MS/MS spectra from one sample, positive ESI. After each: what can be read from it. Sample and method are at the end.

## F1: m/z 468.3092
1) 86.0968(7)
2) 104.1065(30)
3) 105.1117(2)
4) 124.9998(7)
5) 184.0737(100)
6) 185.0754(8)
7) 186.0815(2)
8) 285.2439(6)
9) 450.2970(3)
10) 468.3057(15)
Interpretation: LPC 14:0, C22H46NO7P, [M+H]+; lysophosphatidylcholine by its class-specific fragments. The spectrum gives chain length, not branching or attachment site. Eluted at 5.8 min.
Annotated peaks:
  86.0968 C5H12N+
  104.1065 C5H14NO+
  124.9998 C2H6O4P+
  285.2439 C17H33O3+
  468.3057 precursor

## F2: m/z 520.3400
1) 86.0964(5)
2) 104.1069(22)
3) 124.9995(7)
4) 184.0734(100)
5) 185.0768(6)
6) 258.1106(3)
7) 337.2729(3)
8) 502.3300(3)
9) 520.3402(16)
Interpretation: Lipid: LPC 18:2 (C26H50NO7P, [M+H]+). Double-bond position and branching are not determined. Eluted at 6.2 min.
Annotated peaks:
  86.0964 C5H12N+
  104.1069 C5H14NO+
  124.9995 C2H6O4P+
  520.3402 precursor

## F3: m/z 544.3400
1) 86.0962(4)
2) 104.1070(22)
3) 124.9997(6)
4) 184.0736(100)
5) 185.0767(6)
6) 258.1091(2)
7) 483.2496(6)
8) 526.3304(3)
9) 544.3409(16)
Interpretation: [M+H]+ of LPC 20:4, C28H50NO7P (rule-based lipid annotation). Double-bond position and branching are not determined. Eluted at 6.3 min.
Annotated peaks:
  104.1070 C5H14NO+
  124.9997 C2H6O4P+
  544.3409 precursor

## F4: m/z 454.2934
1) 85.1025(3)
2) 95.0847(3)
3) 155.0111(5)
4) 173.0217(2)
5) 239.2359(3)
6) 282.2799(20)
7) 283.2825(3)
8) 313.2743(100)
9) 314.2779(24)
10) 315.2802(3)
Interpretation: [M+H]+ of LPE 16:0, C21H44NO7P (rule-based lipid annotation). Eluted at 6.4 min.
Annotated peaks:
  155.0111 C3H8O5P+
  282.2799 C18H36NO+
  313.2743 C19H37O3+

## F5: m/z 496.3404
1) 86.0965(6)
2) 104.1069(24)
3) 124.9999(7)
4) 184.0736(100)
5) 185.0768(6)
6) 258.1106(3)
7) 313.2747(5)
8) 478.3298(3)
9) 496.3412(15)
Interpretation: LPC 16:0, C24H50NO7P, [M+H]+; lysophosphatidylcholine by its class-specific fragments. Branching and the place of the chain on the backbone are not determined. Eluted at 6.4 min.
Annotated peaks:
  86.0965 C5H12N+
  104.1069 C5H14NO+
  124.9999 C2H6O4P+
  313.2747 C19H37O3+
  496.3412 precursor

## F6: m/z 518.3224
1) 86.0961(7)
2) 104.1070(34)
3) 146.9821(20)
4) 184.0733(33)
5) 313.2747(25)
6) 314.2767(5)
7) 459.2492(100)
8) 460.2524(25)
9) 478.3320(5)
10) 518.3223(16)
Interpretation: C24H50NO7P, [M+Na]+: LPC 16:0 or an isomer (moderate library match). The spectrum gives chain length, not branching or attachment site. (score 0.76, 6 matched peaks). Eluted at 6.5 min.
Annotated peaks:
  86.0961 C5H12N+
  104.1070 C5H14NO+
  146.9821 C2H5NaO4P+
  313.2747 C19H37O3+
  459.2492 C21H41NaO7P+ (loss of C3H9N)
  518.3223 precursor

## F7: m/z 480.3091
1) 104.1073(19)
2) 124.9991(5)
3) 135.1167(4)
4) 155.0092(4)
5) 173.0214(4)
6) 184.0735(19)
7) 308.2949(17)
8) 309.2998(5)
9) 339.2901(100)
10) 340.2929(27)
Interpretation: The ion is C23H47NO7P+. Eluted at 6.6 min.
Annotated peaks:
  104.1073 C5H14NO+
  124.9991 C2H6O4P+
  308.2949 C20H38NO+
  339.2901 C21H39O3+

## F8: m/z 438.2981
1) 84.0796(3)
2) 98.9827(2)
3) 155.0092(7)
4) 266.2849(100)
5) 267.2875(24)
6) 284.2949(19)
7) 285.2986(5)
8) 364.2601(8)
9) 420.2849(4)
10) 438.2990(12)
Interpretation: C21H44NO6P, seen as [M+H]+: LPE O-16:1. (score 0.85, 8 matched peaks). Eluted at 6.6 min.
Annotated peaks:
  266.2849 C18H36N+
  284.2949 C18H38NO+
  364.2601 C18H39NO4P+ (loss of C3H6O2)
  438.2990 precursor

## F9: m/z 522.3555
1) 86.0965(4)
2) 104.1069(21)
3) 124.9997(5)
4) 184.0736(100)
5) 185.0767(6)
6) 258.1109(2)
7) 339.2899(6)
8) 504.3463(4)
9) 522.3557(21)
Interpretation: Fragments are those of a lysophosphatidylcholine. Mass fits LPC 18:1, C26H52NO7P, as [M+H]+. Eluted at 6.6 min.
Annotated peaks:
  86.0965 C5H12N+
  104.1069 C5H14NO+
  124.9997 C2H6O4P+
  339.2899 C21H39O3+
  504.3463 C26H51NO6P+ (loss of H2O)
  522.3557 precursor

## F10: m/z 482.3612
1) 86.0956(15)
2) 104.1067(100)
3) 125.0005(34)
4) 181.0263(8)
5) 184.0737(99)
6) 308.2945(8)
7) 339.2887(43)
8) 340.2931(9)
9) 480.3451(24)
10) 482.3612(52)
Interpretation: Tentative: LPC O-16:0 (C24H52NO6P, [M+H]+). Branching and the place of the chain on the backbone are not determined. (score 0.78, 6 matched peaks). Eluted at 6.6 min.
Annotated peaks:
  86.0956 C5H12N+
  104.1067 C5H14NO+
  125.0005 C2H6O4P+
  482.3612 precursor

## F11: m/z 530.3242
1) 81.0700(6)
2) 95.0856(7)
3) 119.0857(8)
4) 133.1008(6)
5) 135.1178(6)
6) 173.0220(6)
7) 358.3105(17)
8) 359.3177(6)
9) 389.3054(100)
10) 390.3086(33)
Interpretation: Lipid: LPE 22:4 (C27H48NO7P, [M+H]+). Eluted at 6.7 min.
Annotated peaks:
  81.0700 C6H9+
  95.0856 C7H11+
  119.0857 C9H11+
  133.1008 C10H13+
  135.1178 C10H15+
  358.3105 C24H40NO+
  389.3054 C25H41O3+

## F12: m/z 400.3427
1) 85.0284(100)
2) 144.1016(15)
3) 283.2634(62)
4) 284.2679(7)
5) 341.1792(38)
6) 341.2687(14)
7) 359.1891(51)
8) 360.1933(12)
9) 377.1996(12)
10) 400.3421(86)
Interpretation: Lipid: CAR 16:0 (C23H45NO4, [M+H]+). Eluted at 6.8 min.
Annotated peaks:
  85.0284 C4H5O2+
  144.1016 C7H14NO2+
  283.2634 C18H35O2+
  341.2687 C20H37O4+ (loss of C3H9N)
  400.3421 precursor

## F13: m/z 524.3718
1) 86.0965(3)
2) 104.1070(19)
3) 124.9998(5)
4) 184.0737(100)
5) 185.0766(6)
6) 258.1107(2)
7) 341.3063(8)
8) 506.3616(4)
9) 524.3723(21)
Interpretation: LPC 18:0, C26H54NO7P, [M+H]+; lysophosphatidylcholine by its class-specific fragments. The spectrum gives chain length, not branching or attachment site. Eluted at 7.0 min.
Annotated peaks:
  104.1070 C5H14NO+
  124.9998 C2H6O4P+
  341.3063 C21H41O3+
  506.3616 C26H53NO6P+ (loss of H2O)
  524.3723 precursor

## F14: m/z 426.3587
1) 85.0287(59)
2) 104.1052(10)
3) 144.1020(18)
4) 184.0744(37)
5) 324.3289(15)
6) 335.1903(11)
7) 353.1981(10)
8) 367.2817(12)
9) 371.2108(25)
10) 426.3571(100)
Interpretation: Fragments are those of a acylcarnitine. Mass fits CAR 18:1, C25H47NO4, as [M+H]+. Eluted at 7.0 min.
Annotated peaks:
  85.0287 C4H5O2+
  144.1020 C7H14NO2+
  426.3571 precursor

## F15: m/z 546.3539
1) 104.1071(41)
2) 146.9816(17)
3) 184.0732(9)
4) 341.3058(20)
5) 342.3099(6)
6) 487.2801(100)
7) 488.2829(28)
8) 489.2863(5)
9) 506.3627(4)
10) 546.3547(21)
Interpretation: Tentative: LPC 18:0 (C26H54NO7P, [M+Na]+). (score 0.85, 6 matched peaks). Eluted at 7.1 min.
Annotated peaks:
  104.1071 C5H14NO+
  146.9816 C2H5NaO4P+
  341.3058 C21H41O3+
  487.2801 C23H45NaO7P+ (loss of C3H9N)
  546.3547 precursor

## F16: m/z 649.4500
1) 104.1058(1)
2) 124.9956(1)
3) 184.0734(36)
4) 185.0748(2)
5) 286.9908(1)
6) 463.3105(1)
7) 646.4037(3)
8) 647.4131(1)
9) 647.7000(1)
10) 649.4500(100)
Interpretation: No confident match or formula. Eluted at 7.1 min.

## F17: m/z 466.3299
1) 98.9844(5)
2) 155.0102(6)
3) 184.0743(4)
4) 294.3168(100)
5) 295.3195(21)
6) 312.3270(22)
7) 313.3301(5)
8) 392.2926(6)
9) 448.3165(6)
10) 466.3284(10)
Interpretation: Ion C23H49NO6P+, likely [M+H]+ of C23H48NO6P; structure open. Class: Glycerophospholipids. Eluted at 7.2 min.
Ranked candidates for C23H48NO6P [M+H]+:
  CCCCCCCCC=CCCCCCCCCNCCOP(=O)(O)OCC(O)CO (in silico) (9%)
  other (91%)
Annotated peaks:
  98.9844 H4O4P+
  155.0102 C3H8O5P+
  294.3168 C20H40N+
  312.3270 C20H42NO+
  392.2926 C20H43NO4P+ (loss of C3H6O2)
  448.3165 C23H47NO5P+ (loss of H2O)
  466.3284 precursor

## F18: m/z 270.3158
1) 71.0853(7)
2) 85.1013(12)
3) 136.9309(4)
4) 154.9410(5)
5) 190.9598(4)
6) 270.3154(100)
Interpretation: The ion is C18H40N+. Eluted at 7.2 min.
Annotated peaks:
  71.0853 C5H11+
  85.1013 C6H13+
  270.3154 precursor

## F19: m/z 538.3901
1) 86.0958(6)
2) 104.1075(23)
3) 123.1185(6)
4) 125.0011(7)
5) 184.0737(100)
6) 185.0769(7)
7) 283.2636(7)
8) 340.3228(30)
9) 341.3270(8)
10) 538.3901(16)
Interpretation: lysophosphatidylcholine; LPC 19:0; C27H56NO7P; [M+H]+. The spectrum gives chain length, not branching or attachment site. Eluted at 7.4 min.
Annotated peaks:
  86.0958 C5H12N+
  104.1075 C5H14NO+
  283.2636 C18H35O2+
  340.3228 C21H42NO2+
  538.3901 precursor

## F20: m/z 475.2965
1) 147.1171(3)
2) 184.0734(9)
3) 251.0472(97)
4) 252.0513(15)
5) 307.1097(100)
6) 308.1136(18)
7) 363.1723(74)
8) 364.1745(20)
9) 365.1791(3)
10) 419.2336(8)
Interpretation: Ion C28H44O4P+, likely [M+H]+ of C28H43O4P; structure open. Eluted at 7.8 min.
Ranked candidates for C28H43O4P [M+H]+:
  bis(2,4-ditert-butylphenyl) hydrogen phosphate, CC(C)(C)c1ccc(OP(=O)(O)Oc2ccc(C(C)(C)C)cc2C(C)(C)C)c(C(C)(C)C)c1 (30%)
  bis(2,6-ditert-butylphenyl) hydrogen phosphate, CC(C)(C)c1cccc(C(C)(C)C)c1OP(=O)(O)Oc1c(C(C)(C)C)cccc1C(C)(C)C (7%)
  CC(C)(C)CC(C)(C)c1ccc(OP(=O)(O)Oc2ccc(C(C)(C)CC(C)(C)C)cc2)cc1 (4%)
  bis(3,5-ditert-butylphenyl) hydrogen phosphate, CC(C)(C)c1cc(OP(=O)(O)Oc2cc(C(C)(C)C)cc(C(C)(C)C)c2)cc(C(C)(C)C)c1 (3%)
  other (56%)
Annotated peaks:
  251.0472 C12H12O4P+
  307.1097 C16H20O4P+
  363.1723 C20H28O4P+
  419.2336 C24H36O4P+ (loss of C4H8)

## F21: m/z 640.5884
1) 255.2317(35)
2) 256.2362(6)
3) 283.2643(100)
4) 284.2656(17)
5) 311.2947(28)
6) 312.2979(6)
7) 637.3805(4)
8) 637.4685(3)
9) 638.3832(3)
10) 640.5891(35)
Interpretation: Tentative composition C39H78NO5+. Eluted at 8.3 min.
Annotated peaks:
  255.2317 C16H31O2+
  283.2643 C18H35O2+
  311.2947 C20H39O2+
  640.5891 precursor

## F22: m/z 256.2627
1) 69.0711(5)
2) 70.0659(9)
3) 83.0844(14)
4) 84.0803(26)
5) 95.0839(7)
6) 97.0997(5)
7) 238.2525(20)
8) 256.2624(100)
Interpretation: Ion C16H34NO+, likely [M+H]+ of C16H33NO; structure open. Eluted at 8.7 min.
Annotated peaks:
  70.0659 C4H8N+
  84.0803 C5H10N+
  238.2525 C16H32N+ (loss of H2O)
  256.2624 precursor

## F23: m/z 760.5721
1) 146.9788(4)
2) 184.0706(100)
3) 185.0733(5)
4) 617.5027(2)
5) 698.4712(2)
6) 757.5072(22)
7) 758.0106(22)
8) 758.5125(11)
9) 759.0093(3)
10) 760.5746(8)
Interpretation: No confident match or formula. Eluted at 9.5 min.

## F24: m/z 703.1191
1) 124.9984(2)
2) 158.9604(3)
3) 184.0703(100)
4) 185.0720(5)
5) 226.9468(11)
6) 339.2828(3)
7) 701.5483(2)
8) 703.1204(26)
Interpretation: Formula C26H30F2N2O16 ([M+K]+), rings plus double bonds: 12. No structure assigned. Eluted at 9.6 min.
Annotated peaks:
  226.9468 C4FO10+
  703.1204 precursor

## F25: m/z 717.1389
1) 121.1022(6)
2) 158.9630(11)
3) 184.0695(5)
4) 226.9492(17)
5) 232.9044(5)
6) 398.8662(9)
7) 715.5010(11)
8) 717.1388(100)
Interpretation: Unknown. Eluted at 10.3 min.

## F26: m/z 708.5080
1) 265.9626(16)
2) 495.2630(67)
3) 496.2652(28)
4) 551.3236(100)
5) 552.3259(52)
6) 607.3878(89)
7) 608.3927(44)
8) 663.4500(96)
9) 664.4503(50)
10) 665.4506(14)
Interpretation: Not annotated. Eluted at 11.3 min.

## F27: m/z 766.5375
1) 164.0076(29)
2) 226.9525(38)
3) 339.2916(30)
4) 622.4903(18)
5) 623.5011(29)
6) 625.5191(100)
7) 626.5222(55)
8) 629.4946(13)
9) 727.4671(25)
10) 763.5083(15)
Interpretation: The ion is C43H77NO8P+. Eluted at 12.1 min.
Annotated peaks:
  339.2916 C24H37N+•
  625.5191 C41H69O4+
  629.4946 C39H68NO3P+•

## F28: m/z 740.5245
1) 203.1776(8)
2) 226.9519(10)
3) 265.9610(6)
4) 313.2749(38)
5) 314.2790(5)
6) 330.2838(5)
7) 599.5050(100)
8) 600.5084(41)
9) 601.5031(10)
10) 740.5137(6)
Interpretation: Fragments are those of a phosphatidylethanolamine. Mass fits PE 36:4, C41H74NO8P, as [M+H]+. Eluted at 12.1 min.
Annotated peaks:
  313.2749 C19H37O3+
  599.5050 C39H67O4+

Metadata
Source: Mus musculus
MS platform: impact
Preparation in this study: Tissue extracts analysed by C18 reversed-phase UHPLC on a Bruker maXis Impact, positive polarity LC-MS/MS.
Study design: Untargeted metabolomics of mouse reproductive tract tissue after vaginal colonization with GBS, Candida or Trichomonas. Tissues sampled are vagina, cervix and uterus at different days post colonization.
Run details: treatment: GBS colonization; material: uterus; method: C18 RP-UHPLC positive maXis Impact
Accession: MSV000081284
